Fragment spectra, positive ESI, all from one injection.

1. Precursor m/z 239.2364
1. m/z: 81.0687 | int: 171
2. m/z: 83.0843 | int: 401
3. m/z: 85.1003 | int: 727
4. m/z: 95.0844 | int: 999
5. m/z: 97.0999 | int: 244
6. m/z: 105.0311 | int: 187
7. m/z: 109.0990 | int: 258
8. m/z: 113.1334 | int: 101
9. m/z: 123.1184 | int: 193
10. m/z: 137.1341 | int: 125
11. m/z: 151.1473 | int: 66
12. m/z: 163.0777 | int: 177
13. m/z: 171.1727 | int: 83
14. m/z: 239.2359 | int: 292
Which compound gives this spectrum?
The ion is C16H31O+. Class: Fatty Acyls. Confidence 1.00. It comes off at 7.5 min.

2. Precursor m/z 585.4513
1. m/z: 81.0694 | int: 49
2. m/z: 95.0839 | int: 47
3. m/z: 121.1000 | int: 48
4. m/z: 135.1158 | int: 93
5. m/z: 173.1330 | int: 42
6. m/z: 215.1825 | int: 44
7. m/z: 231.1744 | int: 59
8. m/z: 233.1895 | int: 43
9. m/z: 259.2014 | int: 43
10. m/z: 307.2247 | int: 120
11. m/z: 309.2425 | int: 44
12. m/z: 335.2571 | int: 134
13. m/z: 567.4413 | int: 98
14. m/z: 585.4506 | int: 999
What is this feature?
Best ion formula, uncertain: C37H61O5+. It comes off at 8.4 min.

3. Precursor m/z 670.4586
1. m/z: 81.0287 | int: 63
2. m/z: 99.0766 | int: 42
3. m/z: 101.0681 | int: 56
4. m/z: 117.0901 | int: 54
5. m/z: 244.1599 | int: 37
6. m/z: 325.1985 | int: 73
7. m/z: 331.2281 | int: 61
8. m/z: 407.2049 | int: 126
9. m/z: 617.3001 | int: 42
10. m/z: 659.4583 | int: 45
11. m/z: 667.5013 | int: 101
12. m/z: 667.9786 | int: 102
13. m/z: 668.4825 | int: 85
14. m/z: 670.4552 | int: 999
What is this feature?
Unassigned. It comes off at 7.9 min.

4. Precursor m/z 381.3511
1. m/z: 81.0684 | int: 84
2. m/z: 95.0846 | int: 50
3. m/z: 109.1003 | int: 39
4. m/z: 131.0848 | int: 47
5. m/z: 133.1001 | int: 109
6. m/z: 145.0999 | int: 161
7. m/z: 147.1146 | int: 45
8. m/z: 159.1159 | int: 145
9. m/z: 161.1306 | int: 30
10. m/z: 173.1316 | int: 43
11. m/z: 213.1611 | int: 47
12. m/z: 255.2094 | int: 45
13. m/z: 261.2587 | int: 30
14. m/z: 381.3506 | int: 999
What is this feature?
The ion is C28H45+. Class: Steroids and steroid derivatives. Confidence 0.97. It comes off at 8.1 min.

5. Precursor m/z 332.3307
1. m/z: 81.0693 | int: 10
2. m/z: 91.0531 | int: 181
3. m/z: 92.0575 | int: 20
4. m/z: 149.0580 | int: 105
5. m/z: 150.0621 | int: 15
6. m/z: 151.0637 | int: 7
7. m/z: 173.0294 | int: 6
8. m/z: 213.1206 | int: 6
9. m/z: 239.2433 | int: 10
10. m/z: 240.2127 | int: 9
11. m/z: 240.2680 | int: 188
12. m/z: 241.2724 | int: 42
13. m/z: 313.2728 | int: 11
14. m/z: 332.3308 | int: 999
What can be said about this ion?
The ion is C23H42N+. Class: Benzene and substituted derivatives. Confidence 1.00. It comes off at 6.3 min.

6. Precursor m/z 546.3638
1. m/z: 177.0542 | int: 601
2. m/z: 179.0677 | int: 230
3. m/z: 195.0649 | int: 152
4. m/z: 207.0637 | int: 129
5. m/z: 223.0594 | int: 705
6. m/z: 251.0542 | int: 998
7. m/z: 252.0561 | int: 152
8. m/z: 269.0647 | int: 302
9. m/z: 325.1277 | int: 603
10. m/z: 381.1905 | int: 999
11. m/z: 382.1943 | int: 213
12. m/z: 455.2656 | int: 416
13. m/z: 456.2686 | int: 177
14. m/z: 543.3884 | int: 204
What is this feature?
Unassigned. It comes off at 7.5 min.

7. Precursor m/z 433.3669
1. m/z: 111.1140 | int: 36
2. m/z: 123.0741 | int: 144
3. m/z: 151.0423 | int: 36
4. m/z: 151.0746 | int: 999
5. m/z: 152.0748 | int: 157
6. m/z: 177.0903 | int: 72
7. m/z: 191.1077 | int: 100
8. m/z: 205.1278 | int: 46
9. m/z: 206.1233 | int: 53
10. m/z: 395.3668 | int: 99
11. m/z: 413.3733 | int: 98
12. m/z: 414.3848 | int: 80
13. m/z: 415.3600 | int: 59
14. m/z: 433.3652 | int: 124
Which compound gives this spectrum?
The ion is C28H49O3+. Confidence 0.93. It comes off at 7.9 min.
Ranked candidates for C28H48O3 [M+H]+: 13'-Hydroxy-gamma-tocopherol, Cc1c(O)cc2c(c1C)OC(C)(CCCC(C)CCCC(C)CCCC(C)CO)CC2, p=0.15 | something else, p=0.85

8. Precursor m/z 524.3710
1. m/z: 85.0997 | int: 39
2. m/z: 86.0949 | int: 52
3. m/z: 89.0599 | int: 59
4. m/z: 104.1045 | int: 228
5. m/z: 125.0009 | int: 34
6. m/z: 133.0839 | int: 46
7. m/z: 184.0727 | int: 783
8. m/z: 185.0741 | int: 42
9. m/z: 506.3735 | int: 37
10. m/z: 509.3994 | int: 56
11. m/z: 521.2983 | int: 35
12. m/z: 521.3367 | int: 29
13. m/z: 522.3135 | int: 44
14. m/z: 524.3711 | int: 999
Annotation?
The ion is C26H55NO7P+. Class: Glycerophospholipids. Confidence 1.00. It comes off at 6.4 min.

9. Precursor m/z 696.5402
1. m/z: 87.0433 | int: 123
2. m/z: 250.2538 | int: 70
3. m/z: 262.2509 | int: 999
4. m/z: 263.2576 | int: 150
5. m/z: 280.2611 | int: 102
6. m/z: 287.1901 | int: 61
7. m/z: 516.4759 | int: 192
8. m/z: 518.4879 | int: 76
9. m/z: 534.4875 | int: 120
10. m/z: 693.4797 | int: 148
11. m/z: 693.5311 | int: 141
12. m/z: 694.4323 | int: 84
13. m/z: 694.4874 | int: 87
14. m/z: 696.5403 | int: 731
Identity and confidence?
The ion is C40H74NO8+. Confidence 1.00. It comes off at 8.5 min.

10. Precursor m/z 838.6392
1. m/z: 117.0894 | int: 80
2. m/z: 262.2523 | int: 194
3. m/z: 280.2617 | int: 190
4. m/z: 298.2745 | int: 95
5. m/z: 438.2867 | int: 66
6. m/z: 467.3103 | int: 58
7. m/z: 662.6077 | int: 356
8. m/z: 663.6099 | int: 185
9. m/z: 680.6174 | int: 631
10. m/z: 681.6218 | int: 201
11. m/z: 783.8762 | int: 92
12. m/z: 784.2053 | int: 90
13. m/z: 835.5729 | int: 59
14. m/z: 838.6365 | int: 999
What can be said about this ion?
Lipid HexCer 40:1;O4 (C46H89NO10, [M+Na]+); chains and positions are not fixed. Another ion of the same compound would help confirm this. Confidence 0.91. It comes off at 9.9 min.

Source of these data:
Species: Homo sapiens
MS platform: maXis
Material: feces
Study: Danone fermentation study
Keywords: fecal, fermentation, fermented foods
